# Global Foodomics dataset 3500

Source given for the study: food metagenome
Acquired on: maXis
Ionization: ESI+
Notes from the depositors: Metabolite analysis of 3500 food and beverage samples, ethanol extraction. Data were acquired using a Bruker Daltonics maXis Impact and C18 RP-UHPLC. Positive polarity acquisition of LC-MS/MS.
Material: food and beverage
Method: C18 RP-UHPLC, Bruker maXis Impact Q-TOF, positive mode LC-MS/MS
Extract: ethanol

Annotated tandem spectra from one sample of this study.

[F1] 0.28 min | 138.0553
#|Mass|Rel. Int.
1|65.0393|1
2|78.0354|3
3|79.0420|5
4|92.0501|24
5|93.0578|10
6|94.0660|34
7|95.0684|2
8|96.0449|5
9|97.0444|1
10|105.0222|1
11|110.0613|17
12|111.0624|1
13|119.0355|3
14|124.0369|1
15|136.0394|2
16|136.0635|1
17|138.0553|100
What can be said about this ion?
Composition C7H8NO2+; not identified further. Likely class: Pyridines and derivatives.
Assigned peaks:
  138.0553 C7H8NO2+ precursor
  110.0613 C6H8NO+
  96.0449 C5H6NO+
  94.0660 C6H8N+
  93.0578 C6H7N+•
  92.0501 C6H6N+
  79.0420 C5H5N+•

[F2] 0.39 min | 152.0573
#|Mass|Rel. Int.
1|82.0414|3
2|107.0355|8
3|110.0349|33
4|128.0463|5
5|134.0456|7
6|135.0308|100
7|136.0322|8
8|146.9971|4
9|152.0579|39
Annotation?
Composition C5H6N5O+; not identified further. Likely class: Imidazopyrimidines.
Assigned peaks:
  152.0579 C5H6N5O+ precursor
  135.0308 C5H3N4O+
  110.0349 C4H4N3O+
  107.0355 C4H3N4+

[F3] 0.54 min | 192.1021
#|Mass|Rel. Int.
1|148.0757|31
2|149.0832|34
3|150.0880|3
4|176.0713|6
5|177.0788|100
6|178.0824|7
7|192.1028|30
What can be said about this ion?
Composition C11H14NO2+; not identified further.
Assigned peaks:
  192.1028 C11H14NO2+ precursor
  177.0788 C10H11NO2+•
  176.0713 C10H10NO2+
  149.0832 C9H11NO+•
  148.0757 C9H10NO+

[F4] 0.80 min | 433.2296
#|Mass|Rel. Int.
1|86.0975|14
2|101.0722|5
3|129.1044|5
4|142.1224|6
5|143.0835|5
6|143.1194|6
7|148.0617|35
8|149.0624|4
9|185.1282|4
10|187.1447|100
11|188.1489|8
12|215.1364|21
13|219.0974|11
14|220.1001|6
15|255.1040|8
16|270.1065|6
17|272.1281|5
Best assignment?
Likely formula C18H32N4O8 ([M+H]+, ion C18H33N4O8+). Likely class: Polypeptides.
Assigned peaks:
  272.1281 C16H18NO3+
  219.0974 C8H15N2O5+
  187.1447 C9H19N2O2+
  185.1282 C9H17N2O2+
  148.0617 C5H10NO4+
  142.1224 C8H16NO+
  101.0722 C4H9N2O+
  86.0975 C5H12N+
Candidates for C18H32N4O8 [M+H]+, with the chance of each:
  CC(C)CC(NC(=O)C(N)C(C)O)C(=O)NC(C)C(=O)NC(CCC(=O)O)C(=O)O (in silico) (8%)
  CCC(C)C(NC(=O)C(N)C(C)O)C(=O)NC(C)C(=O)NC(CCC(=O)O)C(=O)O (in silico) (6%)
  not listed (86%)

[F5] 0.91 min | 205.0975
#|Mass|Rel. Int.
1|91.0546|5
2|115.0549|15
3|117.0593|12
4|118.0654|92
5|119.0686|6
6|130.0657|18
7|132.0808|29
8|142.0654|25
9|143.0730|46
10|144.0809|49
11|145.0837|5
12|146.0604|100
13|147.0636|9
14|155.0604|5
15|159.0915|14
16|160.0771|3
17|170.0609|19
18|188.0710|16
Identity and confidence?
Putatively Tryptophan (C11H12N2O2, [M+H]+): NC(Cc1c[nH]c2ccccc12)C(=O)O No standard was run, so an isomer is possible.
Assigned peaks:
  188.0710 C11H10NO2+
  170.0609 C11H8NO+
  159.0915 C10H11N2+ tryptophan immonium
  146.0604 C9H8NO+
  144.0809 C10H10N+
  143.0730 C10H9N+•
  142.0654 C10H8N+
  132.0808 C9H10N+ (piece *Cc1c[nH]c2ccccc12)
  130.0657 C9H8N+ indolylmethyl (quinolinium)
  118.0654 C8H8N+ (piece *c1c[nH]c2ccccc12)
  115.0549 C9H7+
  91.0546 C7H7+

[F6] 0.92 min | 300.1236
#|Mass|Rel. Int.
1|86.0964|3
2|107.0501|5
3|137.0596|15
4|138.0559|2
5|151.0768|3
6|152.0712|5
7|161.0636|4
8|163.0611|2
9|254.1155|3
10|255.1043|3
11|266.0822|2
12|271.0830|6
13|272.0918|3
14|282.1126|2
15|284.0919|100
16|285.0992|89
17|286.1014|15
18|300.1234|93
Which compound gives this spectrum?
Composition C17H18NO4+; not identified further.
Assigned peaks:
  300.1234 C17H18NO4+ precursor
  284.0919 C16H14NO4+
  152.0712 C8H10NO2+
  137.0596 C8H9O2+
  107.0501 C7H7O+

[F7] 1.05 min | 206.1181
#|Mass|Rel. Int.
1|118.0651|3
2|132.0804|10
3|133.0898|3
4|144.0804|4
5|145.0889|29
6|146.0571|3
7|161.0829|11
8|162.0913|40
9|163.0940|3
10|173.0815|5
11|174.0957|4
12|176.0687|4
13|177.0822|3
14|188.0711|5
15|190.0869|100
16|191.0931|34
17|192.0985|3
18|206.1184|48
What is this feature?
Tentative composition C12H16NO2+. May be an in-source fragment.
Assigned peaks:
  206.1184 C12H16NO2+ precursor
  190.0869 C11H12NO2+
  162.0913 C10H12NO+
  145.0889 C10H11N+•
  132.0804 C9H10N+

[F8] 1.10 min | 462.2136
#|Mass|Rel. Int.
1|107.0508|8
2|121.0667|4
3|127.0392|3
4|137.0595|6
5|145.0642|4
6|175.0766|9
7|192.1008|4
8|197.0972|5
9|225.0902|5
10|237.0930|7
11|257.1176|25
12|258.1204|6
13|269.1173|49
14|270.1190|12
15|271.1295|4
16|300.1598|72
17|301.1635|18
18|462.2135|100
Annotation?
Likely formula C24H31NO8 ([M+H]+, ion C24H32NO8+). Likely class: Isoquinolines and derivatives.
Assigned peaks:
  462.2135 C24H32NO8+ precursor
  300.1598 C18H22NO3+
  269.1173 C17H17O3+
  257.1176 C16H17O3+
  237.0930 C16H13O2+
  197.0972 C14H13O+
  175.0766 C11H11O2+
  137.0595 C8H9O2+

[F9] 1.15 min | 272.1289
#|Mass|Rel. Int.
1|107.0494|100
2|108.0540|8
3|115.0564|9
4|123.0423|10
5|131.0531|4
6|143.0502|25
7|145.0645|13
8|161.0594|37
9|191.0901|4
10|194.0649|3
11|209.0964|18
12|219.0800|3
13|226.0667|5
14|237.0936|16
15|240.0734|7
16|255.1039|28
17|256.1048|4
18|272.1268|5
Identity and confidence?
Tentative composition C16H18NO3+. Another ion of the same compound would help confirm this.
Assigned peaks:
  272.1268 C16H18NO3+ precursor
  209.0964 C15H13O+
  161.0594 C10H9O2+
  145.0645 C10H9O+
  143.0502 C10H7O+
  107.0494 C7H7O+

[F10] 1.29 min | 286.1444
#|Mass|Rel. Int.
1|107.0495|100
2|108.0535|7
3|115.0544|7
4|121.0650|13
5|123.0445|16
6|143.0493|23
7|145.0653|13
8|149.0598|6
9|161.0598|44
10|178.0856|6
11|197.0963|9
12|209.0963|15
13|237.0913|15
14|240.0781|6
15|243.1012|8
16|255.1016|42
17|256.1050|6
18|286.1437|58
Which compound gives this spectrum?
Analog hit: Higenamine | Oc1ccc(CC2NCCc3cc(O)c(O)cc32)cc1 | [M+H]+ | delta +14.0157 | +CH2. (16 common, 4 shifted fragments) So [M+H]+ of C17H19NO3. Probably one more CH2 (methylated form or homolog); the site is not known. The scaffold is a hypothesis.
Assigned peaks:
  286.1437 C17H20NO3+ precursor
  255.1016 C16H15O3+
  237.0913 C16H13O2+
  209.0963 C15H13O+
  161.0598 C10H9O2+
  149.0598 C9H9O2+
  145.0653 C10H9O+
  143.0493 C10H7O+
  123.0445 C7H7O2+
  121.0650 C8H9O+
  115.0544 C9H7+
  107.0495 C7H7O+

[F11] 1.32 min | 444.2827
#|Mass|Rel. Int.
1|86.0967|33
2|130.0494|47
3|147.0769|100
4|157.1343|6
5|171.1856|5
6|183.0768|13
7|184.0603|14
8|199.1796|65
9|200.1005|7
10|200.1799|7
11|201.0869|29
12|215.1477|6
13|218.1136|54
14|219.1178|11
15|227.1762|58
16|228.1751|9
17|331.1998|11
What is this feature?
Likely formula C20H37N5O6 ([M+H]+, ion C20H38N5O6+).
Assigned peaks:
  331.1998 C14H27N4O5+
  228.1751 C16H22N+
  227.1762 C12H23N2O2+
  218.1136 C8H16N3O4+
  201.0869 C8H13N2O4+
  184.0603 C8H10NO4+
  183.0768 C8H11N2O3+
  171.1856 C10H23N2+
  157.1343 C8H17N2O+
  147.0769 C5H11N2O3+
  86.0967 C5H12N+

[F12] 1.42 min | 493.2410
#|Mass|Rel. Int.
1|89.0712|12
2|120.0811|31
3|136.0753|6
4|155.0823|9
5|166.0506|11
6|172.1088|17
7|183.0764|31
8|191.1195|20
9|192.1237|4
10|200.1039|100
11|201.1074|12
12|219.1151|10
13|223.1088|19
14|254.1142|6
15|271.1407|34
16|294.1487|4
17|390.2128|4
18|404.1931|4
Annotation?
Likely formula C22H32N6O7 ([M+H]+, ion C22H33N6O7+). Likely class: Polypeptides.
Assigned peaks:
  271.1407 C11H19N4O4+
  254.1142 C11H16N3O4+
  223.1088 C11H15N2O3+
  200.1039 C8H14N3O3+
  191.1195 C11H15N2O+
  183.0764 C8H11N2O3+
  172.1088 C7H14N3O2+
  166.0506 C8H8NO3+
  155.0823 C7H11N2O2+
  136.0753 C8H10NO+
  120.0811 C8H10N+
  89.0712 C3H9N2O+
Candidates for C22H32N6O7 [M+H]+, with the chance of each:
  CC(N)C(=O)NC(CCC(N)=O)C(=O)NC(C)C(=O)NC(Cc1ccccc1)C(=O)NCC(=O)O (in silico) (19%)
  not listed (81%)

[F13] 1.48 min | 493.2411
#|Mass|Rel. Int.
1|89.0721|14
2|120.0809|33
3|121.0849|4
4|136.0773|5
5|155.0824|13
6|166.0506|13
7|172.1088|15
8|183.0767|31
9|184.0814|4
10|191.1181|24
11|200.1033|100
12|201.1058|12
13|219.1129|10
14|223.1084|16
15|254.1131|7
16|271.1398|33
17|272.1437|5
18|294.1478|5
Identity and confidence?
Likely formula C22H32N6O7 ([M+H]+, ion C22H33N6O7+).
Assigned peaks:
  271.1398 C11H19N4O4+
  223.1084 C11H15N2O3+
  219.1129 C12H15N2O2+
  200.1033 C8H14N3O3+
  191.1181 C11H15N2O+
  183.0767 C8H11N2O3+
  172.1088 C7H14N3O2+
  166.0506 C8H8NO3+
  155.0824 C7H11N2O2+
  120.0809 C8H10N+
  89.0721 C3H9N2O+
Candidates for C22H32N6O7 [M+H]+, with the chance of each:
  CC(N)C(=O)NC(CCC(N)=O)C(=O)NC(C)C(=O)NC(Cc1ccccc1)C(=O)NCC(=O)O (in silico) (19%)
  not listed (81%)

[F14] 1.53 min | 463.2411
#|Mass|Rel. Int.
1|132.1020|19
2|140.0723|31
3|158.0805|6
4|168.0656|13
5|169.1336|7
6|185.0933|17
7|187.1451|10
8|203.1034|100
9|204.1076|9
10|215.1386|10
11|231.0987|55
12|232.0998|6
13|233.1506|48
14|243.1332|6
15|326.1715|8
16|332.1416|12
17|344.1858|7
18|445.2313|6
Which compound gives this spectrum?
Likely formula C19H34N4O9 ([M+H]+, ion C19H35N4O9+).
Assigned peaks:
  445.2313 C19H33N4O8+
  326.1715 C15H24N3O5+
  233.1506 C10H21N2O4+
  231.0987 C9H15N2O5+
  203.1034 C8H15N2O4+
  187.1451 C9H19N2O2+
  185.0933 C8H13N2O3+
  169.1336 C9H17N2O+
  168.0656 C8H10NO3+
  132.1020 C6H14NO2+

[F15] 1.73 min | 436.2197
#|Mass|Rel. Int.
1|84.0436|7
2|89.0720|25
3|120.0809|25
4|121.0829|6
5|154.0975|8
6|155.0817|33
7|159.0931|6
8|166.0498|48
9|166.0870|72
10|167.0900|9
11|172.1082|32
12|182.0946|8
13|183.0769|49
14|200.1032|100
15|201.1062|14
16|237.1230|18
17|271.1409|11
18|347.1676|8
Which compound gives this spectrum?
Likely formula C20H29N5O6 ([M+H]+, ion C20H30N5O6+). Likely class: Polypeptides.
Assigned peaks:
  271.1409 C11H19N4O4+
  237.1230 C10H15N5O2+•
  200.1032 C8H14N3O3+
  183.0769 C8H11N2O3+
  172.1082 C7H14N3O2+
  166.0870 C9H12NO2+
  166.0498 C8H8NO3+
  159.0931 C10H11N2+
  155.0817 C7H11N2O2+
  154.0975 C7H12N3O+
  120.0809 C8H10N+
  89.0720 C3H9N2O+
Candidates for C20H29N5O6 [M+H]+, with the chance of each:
  CC(N)C(=O)NC(CCC(N)=O)C(=O)NC(C)C(=O)NC(Cc1ccccc1)C(=O)O (in silico) (21%)
  not listed (79%)

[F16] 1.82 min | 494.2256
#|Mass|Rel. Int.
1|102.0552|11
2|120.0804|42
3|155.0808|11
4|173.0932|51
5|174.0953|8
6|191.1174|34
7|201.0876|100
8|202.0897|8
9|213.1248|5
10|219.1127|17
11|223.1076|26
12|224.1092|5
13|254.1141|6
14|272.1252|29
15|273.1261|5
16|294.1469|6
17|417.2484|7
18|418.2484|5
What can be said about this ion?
Likely formula C22H31N5O8 ([M+H]+, ion C22H32N5O8+). Likely class: Polypeptides.
Assigned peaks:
  294.1469 C14H20N3O4+
  272.1252 C11H18N3O5+
  254.1141 C11H16N3O4+
  219.1127 C12H15N2O2+
  213.1248 C10H17N2O3+
  201.0876 C8H13N2O4+
  191.1174 C9H13N5+•
  173.0932 C7H13N2O3+
  155.0808 C5H9N5O+•
  120.0804 C8H10N+
  102.0552 C4H8NO2+
Candidates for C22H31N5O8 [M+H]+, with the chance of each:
  CC(N)C(=O)NC(CCC(=O)O)C(=O)NC(C)C(=O)NC(Cc1ccccc1)C(=O)NCC(=O)O (in silico) (8%)
  CC(NC(=O)C(N)CCC(=O)O)C(=O)NC(C)C(=O)NC(Cc1ccccc1)C(=O)NCC(=O)O (in silico) (5%)
  not listed (87%)

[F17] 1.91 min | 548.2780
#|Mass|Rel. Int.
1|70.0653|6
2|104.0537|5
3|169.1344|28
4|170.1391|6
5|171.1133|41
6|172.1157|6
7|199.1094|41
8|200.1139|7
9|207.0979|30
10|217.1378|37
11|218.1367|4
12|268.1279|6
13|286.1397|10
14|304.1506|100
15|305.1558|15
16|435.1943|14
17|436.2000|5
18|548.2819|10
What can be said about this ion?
Likely formula C23H41N5O8S ([M+H]+, ion C23H42N5O8S+). Likely class: Polypeptides.
Assigned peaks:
  548.2819 C23H42N5O8S+ precursor
  304.1506 C12H22N3O6+
  217.1378 C10H21N2OS+
  207.0979 C7H15N2O5+
  199.1094 C9H15N2O3+
  171.1133 C8H15N2O2+
  169.1344 C9H17N2O+
  104.0537 C4H10NS+
  70.0653 C4H8N+

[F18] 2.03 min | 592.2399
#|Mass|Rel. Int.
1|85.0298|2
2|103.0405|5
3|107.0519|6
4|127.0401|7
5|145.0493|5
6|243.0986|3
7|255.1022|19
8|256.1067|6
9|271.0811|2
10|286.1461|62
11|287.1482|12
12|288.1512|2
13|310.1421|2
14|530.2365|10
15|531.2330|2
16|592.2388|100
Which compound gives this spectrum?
Likely formula C29H37NO12 ([M+H]+, ion C29H38NO12+).
Assigned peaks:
  592.2388 C29H38NO12+ precursor
  286.1461 C17H20NO3+
  255.1022 C16H15O3+
  145.0493 C6H9O4+
  127.0401 C6H7O3+

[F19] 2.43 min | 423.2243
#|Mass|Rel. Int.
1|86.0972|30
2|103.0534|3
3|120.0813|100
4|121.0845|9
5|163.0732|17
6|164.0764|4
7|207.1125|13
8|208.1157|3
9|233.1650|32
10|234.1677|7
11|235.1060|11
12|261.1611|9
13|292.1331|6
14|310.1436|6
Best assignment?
Likely formula C20H30N4O6 ([M+H]+, ion C20H31N4O6+). Likely class: Polypeptides.
Assigned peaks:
  261.1611 C15H21N2O2+
  233.1650 C14H21N2O+
  120.0813 C8H10N+
  86.0972 C5H12N+
Candidates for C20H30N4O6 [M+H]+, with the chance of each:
  CCC(C)C(NC(=O)C(N)Cc1ccccc1)C(=O)NC(CO)C(=O)NCC(=O)O (in silico) (18%)
  not listed (82%)

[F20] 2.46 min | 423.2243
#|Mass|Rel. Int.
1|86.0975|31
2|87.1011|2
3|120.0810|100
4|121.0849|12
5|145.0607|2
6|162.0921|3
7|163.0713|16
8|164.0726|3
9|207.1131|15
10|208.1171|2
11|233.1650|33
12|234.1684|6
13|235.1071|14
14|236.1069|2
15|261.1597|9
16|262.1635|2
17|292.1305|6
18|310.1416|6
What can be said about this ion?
Likely formula C20H30N4O6 ([M+H]+, ion C20H31N4O6+). Likely class: Polypeptides.
Assigned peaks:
  310.1416 C14H20N3O5+
  292.1305 C14H18N3O4+
  261.1597 C15H21N2O2+
  233.1650 C14H21N2O+
  207.1131 C11H15N2O2+
  163.0713 C5H11N2O4+
  120.0810 C8H10N+
  86.0975 C5H12N+
Candidates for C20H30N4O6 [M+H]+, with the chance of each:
  CCC(C)C(NC(=O)C(N)Cc1ccccc1)C(=O)NC(CO)C(=O)NCC(=O)O (in silico) (18%)
  not listed (82%)

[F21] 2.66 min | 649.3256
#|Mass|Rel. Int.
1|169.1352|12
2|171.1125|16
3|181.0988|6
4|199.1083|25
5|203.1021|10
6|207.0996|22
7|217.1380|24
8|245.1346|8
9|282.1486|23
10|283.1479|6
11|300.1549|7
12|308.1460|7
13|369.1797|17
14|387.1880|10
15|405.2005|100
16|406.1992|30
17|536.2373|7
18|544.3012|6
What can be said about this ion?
Best formula C34H42F2N8OS as [M+H]+; not identified further.
Assigned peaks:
  544.3012 C31H36F2N7+
  308.1460 C20H19FNO+
  282.1486 C11H17FN7O+
  245.1346 C16H18FO+
  217.1380 C10H21N2OS+
  203.1021 C9H16FN2S+

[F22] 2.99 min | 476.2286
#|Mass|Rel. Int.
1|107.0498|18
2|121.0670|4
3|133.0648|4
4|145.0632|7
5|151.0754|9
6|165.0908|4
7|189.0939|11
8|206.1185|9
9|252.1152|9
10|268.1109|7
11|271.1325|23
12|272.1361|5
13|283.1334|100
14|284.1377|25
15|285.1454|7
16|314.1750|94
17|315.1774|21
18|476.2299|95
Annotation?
Likely formula C25H33NO8 ([M+H]+, ion C25H34NO8+). Likely class: Isoquinolines and derivatives.
Assigned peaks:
  476.2299 C25H34NO8+ precursor
  314.1750 C19H24NO3+
  283.1334 C18H19O3+
  206.1185 C12H16NO2+
  165.0908 C10H13O2+
  151.0754 C9H11O2+
  107.0498 C7H7O+
Candidates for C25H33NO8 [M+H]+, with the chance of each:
  COc1cc2c(cc1OC)C(Cc1ccc(OC3OC(CO)C(O)C(O)C3O)cc1)N(C)CC2 (in silico) (20%)
  not listed (80%)

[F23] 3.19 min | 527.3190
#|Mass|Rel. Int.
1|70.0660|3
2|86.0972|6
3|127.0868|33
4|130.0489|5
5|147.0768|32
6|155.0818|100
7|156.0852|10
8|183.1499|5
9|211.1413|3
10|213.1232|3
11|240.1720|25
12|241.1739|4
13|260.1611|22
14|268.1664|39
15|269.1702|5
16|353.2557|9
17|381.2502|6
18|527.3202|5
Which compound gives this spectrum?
Likely formula C24H42N6O7 ([M+H]+, ion C24H43N6O7+). Likely class: Polypeptides.
Assigned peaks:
  527.3202 C24H43N6O7+ precursor
  381.2502 C19H33N4O4+
  268.1664 C13H22N3O3+
  260.1611 C11H22N3O4+
  240.1720 C12H22N3O2+
  183.1499 C10H19N2O+
  155.0818 C7H11N2O2+
  147.0768 C5H11N2O3+
  127.0868 C6H11N2O+
  86.0972 C5H12N+

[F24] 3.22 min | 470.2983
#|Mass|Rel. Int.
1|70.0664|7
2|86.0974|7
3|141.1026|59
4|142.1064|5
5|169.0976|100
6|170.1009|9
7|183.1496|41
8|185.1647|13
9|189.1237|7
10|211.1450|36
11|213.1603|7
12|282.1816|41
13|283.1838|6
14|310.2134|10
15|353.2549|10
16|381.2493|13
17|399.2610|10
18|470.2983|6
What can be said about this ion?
Likely formula C22H39N5O6 ([M+H]+, ion C22H40N5O6+). Likely class: Polypeptides.
Assigned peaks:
  470.2983 C22H40N5O6+ precursor
  399.2610 C19H35N4O5+
  381.2493 C19H33N4O4+
  353.2549 C18H33N4O3+
  310.2134 C16H28N3O3+
  282.1816 C14H24N3O3+
  213.1603 C11H21N2O2+
  211.1450 C11H19N2O2+
  189.1237 C8H17N2O3+
  185.1647 C10H21N2O+
  183.1496 C10H19N2O+
  169.0976 C8H13N2O2+
  141.1026 C7H13N2O+
  86.0974 C5H12N+
  70.0664 C4H8N+

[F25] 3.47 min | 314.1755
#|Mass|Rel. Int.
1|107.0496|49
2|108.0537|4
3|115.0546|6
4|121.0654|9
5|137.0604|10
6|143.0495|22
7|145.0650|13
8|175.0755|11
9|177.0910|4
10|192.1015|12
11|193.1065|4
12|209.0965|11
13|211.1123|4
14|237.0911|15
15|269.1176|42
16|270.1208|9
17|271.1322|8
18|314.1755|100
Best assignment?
Composition C19H24NO3+; not identified further. Likely class: Isoquinolines and derivatives.
Assigned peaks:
  314.1755 C19H24NO3+ precursor
  269.1176 C17H17O3+
  237.0911 C16H13O2+
  211.1123 C15H15O+
  209.0965 C15H13O+
  177.0910 C11H13O2+
  175.0755 C11H11O2+
  145.0650 C10H9O+
  143.0495 C10H7O+
  137.0604 C8H9O2+
  121.0654 C8H9O+
  115.0546 C9H7+
  107.0496 C7H7O+

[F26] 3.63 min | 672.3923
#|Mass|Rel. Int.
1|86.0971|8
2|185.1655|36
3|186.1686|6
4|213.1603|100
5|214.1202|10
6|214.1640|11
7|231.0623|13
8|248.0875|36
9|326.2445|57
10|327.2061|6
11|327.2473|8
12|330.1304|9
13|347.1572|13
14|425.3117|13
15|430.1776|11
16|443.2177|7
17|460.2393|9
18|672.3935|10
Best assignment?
Likely formula C30H53N7O10 ([M+H]+, ion C30H54N7O10+).
Assigned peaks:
  672.3935 C30H54N7O10+ precursor
  460.2393 C14H34N7O10+
  347.1572 C13H23N4O7+
  326.2445 C17H32N3O3+
  214.1202 C9H16N3O3+
  213.1603 C11H21N2O2+
  185.1655 C10H21N2O+
  86.0971 C5H12N+

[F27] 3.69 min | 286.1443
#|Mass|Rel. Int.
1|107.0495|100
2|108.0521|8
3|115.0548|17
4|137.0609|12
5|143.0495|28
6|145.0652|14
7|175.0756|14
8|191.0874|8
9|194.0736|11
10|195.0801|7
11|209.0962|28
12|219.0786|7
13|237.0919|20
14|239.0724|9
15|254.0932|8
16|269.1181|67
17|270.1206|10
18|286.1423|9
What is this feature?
[M+H]+ of Coclaurine (C17H19NO3); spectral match. COc1cc2c(cc1O)C(Cc1ccc(O)cc1)NCC2 A positional isomer or stereoisomer could give the same spectrum. Compound class: Isoquinolines and derivatives.
Assigned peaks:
  286.1423 C17H20NO3+ precursor
  269.1181 C17H17O3+
  237.0919 C16H13O2+
  209.0962 C15H13O+
  194.0736 C14H10O+•
  175.0756 C11H11O2+
  145.0652 C10H9O+
  143.0495 C10H7O+
  137.0609 C8H9O2+
  115.0548 C9H7+
  107.0495 C7H7O+ hydroxybenzyl

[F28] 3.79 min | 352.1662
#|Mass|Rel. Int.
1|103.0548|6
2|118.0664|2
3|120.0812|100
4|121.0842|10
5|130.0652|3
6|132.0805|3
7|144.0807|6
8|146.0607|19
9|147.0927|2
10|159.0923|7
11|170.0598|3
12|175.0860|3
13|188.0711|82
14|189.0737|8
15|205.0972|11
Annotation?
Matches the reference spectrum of H-phe-trp-oh. Formula C20H21N3O3, ion [M+H]+, structure NC(Cc1ccccc1)C(=O)NC(Cc1c[nH]c2ccccc12)C(=O)O. Class: Organic acids and derivatives / Carboxylic acids and derivatives.
Assigned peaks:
  205.0972 C11H13N2O2+ (piece *NC(Cc1c[nH]c2ccccc12)C(=O)O)
  188.0711 C11H10NO2+ (piece *C(Cc1c[nH]c2ccccc12)C(=O)O)
  159.0923 C10H11N2+ tryptophan immonium
  146.0607 C9H8NO+
  130.0652 C9H8N+ indolylmethyl (quinolinium)
  120.0812 C8H10N+ phenylalanine immonium
  103.0548 C8H7+

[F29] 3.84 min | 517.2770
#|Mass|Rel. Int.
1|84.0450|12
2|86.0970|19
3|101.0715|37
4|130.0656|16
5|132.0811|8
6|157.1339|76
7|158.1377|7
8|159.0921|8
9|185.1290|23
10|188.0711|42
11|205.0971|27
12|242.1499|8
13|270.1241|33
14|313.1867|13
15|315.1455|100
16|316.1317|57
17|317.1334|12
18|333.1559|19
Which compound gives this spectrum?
Likely formula C25H36N6O6 ([M+H]+, ion C25H37N6O6+). Likely class: Polypeptides.
Assigned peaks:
  333.1559 C16H21N4O4+
  315.1455 C16H19N4O3+
  313.1867 C14H25N4O4+
  270.1241 C15H16N3O2+
  242.1499 C11H20N3O3+
  205.0971 C11H13N2O2+
  188.0711 C11H10NO2+
  185.1290 C9H17N2O2+
  159.0921 C10H11N2+
  157.1339 C8H17N2O+
  132.0811 C9H10N+
  130.0656 C9H8N+
  101.0715 C4H9N2O+
  86.0970 C5H12N+
  84.0450 C4H6NO+
Candidates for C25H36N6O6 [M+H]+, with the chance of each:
  CC(C)CC(NC(=O)C(C)N)C(=O)NC(CCC(N)=O)C(=O)NC(Cc1c[nH]c2ccccc12)C(=O)O (in silico) (10%)
  CCC(C)C(NC(=O)C(C)N)C(=O)NC(CCC(N)=O)C(=O)NC(Cc1c[nH]c2ccccc12)C(=O)O (in silico) (6%)
  not listed (84%)
